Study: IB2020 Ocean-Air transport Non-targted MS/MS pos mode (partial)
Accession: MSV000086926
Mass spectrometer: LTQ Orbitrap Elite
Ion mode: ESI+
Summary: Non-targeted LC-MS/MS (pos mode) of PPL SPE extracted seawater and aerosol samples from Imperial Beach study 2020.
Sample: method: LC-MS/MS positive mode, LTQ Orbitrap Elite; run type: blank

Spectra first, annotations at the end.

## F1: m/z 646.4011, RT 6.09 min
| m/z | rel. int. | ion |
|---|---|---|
| 89.0593 | 119 | C4H9O2+ |
| 133.0856 | 105 | C6H13O3+ |
| 143.9505 | 22 |  |
| 177.1110 | 27 |  |
| 215.1274 | 999 | C11H19O4+ |
| 241.1426 | 54 | C13H21O4+ |
| 259.1538 | 241 | C13H23O5+ |
| 303.1793 | 145 | C15H27O6+ |
| 347.2036 | 50 |  |
## F2: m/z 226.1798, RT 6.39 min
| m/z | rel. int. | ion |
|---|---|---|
| 81.0695 | 56 | C6H9+ |
| 83.0851 | 52 | C6H11+ |
| 93.0695 | 16 |  |
| 95.0852 | 57 | C7H11+ |
| 97.0644 | 17 | C6H9O+ |
| 97.1008 | 45 | C7H13+ |
| 100.0752 | 17 | C5H10NO+ |
| 107.0852 | 45 | C8H11+ |
| 109.1008 | 16 | C8H13+ |
| 111.0801 | 27 | C7H11O+ |
| 114.0910 | 28 | C6H12NO+ |
| 121.1008 | 47 | C9H13+ |
| 123.1166 | 15 |  |
| 124.1118 | 29 | C8H14N+ |
| 125.0958 | 17 | C8H13O+ |
| 128.1067 | 20 | C7H14NO+ |
| 135.1165 | 15 |  |
| 138.1274 | 21 | C9H16N+ |
| 163.1478 | 252 | C12H19+ |
| 173.1322 | 64 | C13H17+ |
| 180.1744 | 409 | C12H22N+ |
| 181.1583 | 124 | C12H21O+ |
| 190.1586 | 25 | C13H20N+ |
| 191.1429 | 18 | C13H19O+ |
| 198.1849 | 157 | C12H24NO+ |
| 208.1691 | 85 | C13H22NO+ |
| 209.1531 | 24 | C13H21O2+ |
| 226.1797 | 999 | C13H24NO2+ (precursor) |
## F3: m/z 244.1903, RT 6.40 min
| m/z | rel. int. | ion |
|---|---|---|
| 95.0847 | 23 |  |
| 163.1477 | 105 | C12H19+ |
| 173.1316 | 33 |  |
| 180.1740 | 146 | C12H22N+ |
| 181.1580 | 61 | C12H21O+ |
| 198.1843 | 97 | C12H24NO+ |
| 208.1680 | 33 |  |
| 226.1794 | 999 | C13H24NO2+ |
| 226.2147 | 286 |  |
| 227.1632 | 41 | C13H23O3+ |
## F4: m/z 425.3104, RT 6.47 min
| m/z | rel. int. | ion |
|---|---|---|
| 57.0338 | 78 | C3H5O+ |
| 59.0495 | 999 | C3H7O+ |
| 95.1303 | 51 |  |
| 99.0799 | 85 | C6H11O+ |
| 108.0081 | 55 |  |
| 115.0753 | 57 | C6H11O2+ |
| 117.0905 | 936 | C6H13O2+ |
| 135.1006 | 48 |  |
| 163.0056 | 51 |  |
| 164.1396 | 61 |  |
| 175.1319 | 146 | C9H19O3+ |
| 322.2522 | 53 |  |
| 412.8180 | 53 |  |
## F5: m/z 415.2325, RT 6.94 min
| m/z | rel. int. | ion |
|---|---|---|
| 67.0541 | 25 |  |
| 83.0853 | 76 | C6H11+ |
| 97.1006 | 405 | C7H13+ |
| 107.0758 | 20 |  |
| 107.0850 | 104 | C8H11+ |
| 119.8803 | 23 |  |
| 125.0956 | 999 | C8H13O+ |
| 135.0801 | 86 | C9H11O+ |
| 143.1062 | 144 | C8H15O2+ |
| 153.0911 | 115 | C9H13O2+ |
| 171.1012 | 258 | C9H15O3+ |
| 185.1278 | 21 |  |
| 189.1116 | 998 | C9H17O4+ |
| 198.9101 | 21 |  |
| 227.1272 | 307 | C12H19O4+ |
| 234.8872 | 21 |  |
| 245.1378 | 37 |  |
| 249.0135 | 21 |  |
| 395.0828 | 23 |  |
| 397.2198 | 53 | C21H33O7+ |
| 415.2307 | 278 | C21H35O8+ (precursor) |
## F6: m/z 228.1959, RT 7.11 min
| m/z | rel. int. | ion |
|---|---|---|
| 67.0542 | 59 | C5H7+ |
| 69.0698 | 52 | C5H9+ |
| 81.0693 | 197 | C6H9+ |
| 83.0851 | 255 | C6H11+ |
| 95.0850 | 571 | C7H11+ |
| 97.0639 | 57 | C6H9O+ |
| 97.1006 | 259 | C7H13+ |
| 109.1007 | 583 | C8H13+ |
| 111.0802 | 96 | C7H11O+ |
| 111.1162 | 66 | C8H15+ |
| 119.0850 | 136 | C9H11+ |
| 121.1002 | 62 | C9H13+ |
| 123.0795 | 48 | C8H11O+ |
| 123.1162 | 87 | C9H15+ |
| 129.0902 | 75 | C7H13O2+ |
| 133.1007 | 188 | C10H13+ |
| 135.1158 | 73 | C10H15+ |
| 137.0957 | 134 |  |
| 147.1169 | 102 | C11H15+ |
| 149.1321 | 97 | C11H17+ |
| 151.1109 | 63 | C10H15O+ |
| 151.1479 | 151 | C11H19+ |
| 155.1057 | 56 | C9H15O2+ |
| 175.1476 | 999 | C13H19+ |
| 193.1582 | 527 | C13H21O+ |
| 210.1847 | 752 | C13H24NO+ |
| 211.1684 | 165 | C13H23O2+ |
| 228.1944 | 451 | C13H26NO2+ (precursor) |
## F7: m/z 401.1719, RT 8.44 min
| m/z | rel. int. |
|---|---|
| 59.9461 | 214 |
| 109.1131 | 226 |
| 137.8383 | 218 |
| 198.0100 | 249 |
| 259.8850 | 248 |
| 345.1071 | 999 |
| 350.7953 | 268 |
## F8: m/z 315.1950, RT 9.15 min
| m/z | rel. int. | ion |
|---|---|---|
| 170.0857 | 28 |  |
| 187.1115 | 828 | C13H15O+ |
| 199.1117 | 37 | C14H15O+ |
| 227.1432 | 47 | C16H19O+ |
| 227.1803 | 17 |  |
| 269.1897 | 133 | C19H25O+ |
| 273.1490 | 21 |  |
| 315.1955 | 999 | C20H27O3+ (precursor) |

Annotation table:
F1 (646.4011): Likely formula C29H56O14 ([M+NH4]+, ion C29H60NO14+). (p = 0.97).
Possible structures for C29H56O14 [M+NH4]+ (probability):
O=C(O)CCCCCCCC(=O)OCCOCCOCCOCCOCCOCCOCCOCCOCCOCCO (in silico) (0.16)
none of these (0.84)
F2 (226.1798): Ion formula C13H24NO2+; adduct and structure open.
F3 (244.1903): Likely formula C13H25NO3 ([M+H]+, ion C13H26NO3+).
Possible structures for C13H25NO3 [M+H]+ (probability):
13-amino-13-oxotridecanoic acid, NC(=O)CCCCCCCCCCCC(=O)O (in silico) (0.08)
N-Undecanoylglycine, CCCCCCCCCCC(=O)NCC(=O)O (0.05)
NCCCC(=O)CCCCCCCCC(=O)O (in silico) (0.04)
none of these (0.83)
F4 (425.3104): Level 2: PPG (7) | C21H44O8 | [M+H]+ | CC(CO)OCC(C)OCC(C)OCC(C)OCC(C)OCC(C)OCC(C)O. Belongs to Organic oxygen compounds / Organooxygen compounds.
F5 (415.2325): Ion formula C21H35O8+; adduct and structure open. (p = 0.96)
F6 (228.1959): Ion formula C13H26NO2+; adduct and structure open. Likely class: Fatty Acyls.
F7 (401.1719): Unknown.
F8 (315.1950): [M+H]+ of 1,4a-dimethyl-9-oxo-7-propan-2-yl-3,4,10,10a-tetrahydro-2H-phenanthrene-1-carboxylic acid (C20H26O3); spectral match. CC(C)c1ccc2c(c1)C(=O)CC1C(C)(C(=O)O)CCCC21C. Class: Prenol lipids.
